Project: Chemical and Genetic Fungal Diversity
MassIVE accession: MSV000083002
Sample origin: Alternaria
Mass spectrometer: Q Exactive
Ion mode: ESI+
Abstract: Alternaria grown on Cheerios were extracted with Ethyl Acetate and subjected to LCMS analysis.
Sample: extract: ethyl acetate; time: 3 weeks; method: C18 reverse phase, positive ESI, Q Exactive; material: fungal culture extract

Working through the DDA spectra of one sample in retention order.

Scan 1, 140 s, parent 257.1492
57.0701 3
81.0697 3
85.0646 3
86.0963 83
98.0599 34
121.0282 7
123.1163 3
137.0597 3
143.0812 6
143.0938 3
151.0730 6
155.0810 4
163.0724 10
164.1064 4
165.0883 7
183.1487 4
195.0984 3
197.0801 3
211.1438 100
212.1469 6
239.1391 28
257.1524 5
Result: Likely formula C12H20N2O4 ([M+H]+, ion C12H21N2O4+). Likely class: Carboxylic acids and derivatives. (p = 0.98).
Peak assignments: 239.1391 = C12H19N2O3+ loss of H2O; 211.1438 = C11H19N2O2+ loss of CH2O2; 143.0812 = C6H11N2O2+; 121.0282 = C7H5O2+; 98.0599 = C5H8NO+; 86.0963 = C5H12N+

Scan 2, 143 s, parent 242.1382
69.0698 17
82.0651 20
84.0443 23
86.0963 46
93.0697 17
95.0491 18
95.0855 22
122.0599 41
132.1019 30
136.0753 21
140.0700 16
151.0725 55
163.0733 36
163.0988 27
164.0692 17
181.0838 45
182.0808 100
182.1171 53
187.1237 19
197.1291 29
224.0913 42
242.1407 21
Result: The ion is C12H20NO4+. (p = 0.94).
Peak assignments: 242.1407 = C12H20NO4+ precursor; 182.1171 = C10H16NO2+ loss of C2H4O2; 182.0808 = C9H12NO3+ loss of C3H8O; 163.0988 = C10H13NO+•; 140.0700 = C7H10NO2+; 136.0753 = C8H10NO+; 132.1019 = C6H14NO2+; 122.0599 = C7H8NO+; 95.0855 = C7H11+; 95.0491 = C6H7O+; 93.0697 = C7H9+; 86.0963 = C5H12N+; 84.0443 = C4H6NO+; 82.0651 = C5H8N+; 69.0698 = C5H9+

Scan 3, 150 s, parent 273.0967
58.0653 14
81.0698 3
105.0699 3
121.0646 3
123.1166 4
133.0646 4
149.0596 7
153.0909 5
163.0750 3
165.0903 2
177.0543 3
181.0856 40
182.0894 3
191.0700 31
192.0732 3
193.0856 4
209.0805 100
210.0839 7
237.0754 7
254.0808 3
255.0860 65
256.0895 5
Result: Likely formula C12H16O7 ([M+H]+, ion C12H17O7+). (p = 0.99).
Peak assignments: 255.0860 = C12H15O6+ loss of H2O; 237.0754 = C12H13O5+ loss of 2 H2O; 209.0805 = C11H13O4+ loss of CH2O2 + H2O; 193.0856 = C11H13O3+ loss of CH4O4; 191.0700 = C11H11O3+ loss of CH6O4; 181.0856 = C10H13O3+ loss of C2H4O4; 153.0909 = C9H13O2+; 149.0596 = C9H9O2+; 133.0646 = C9H9O+
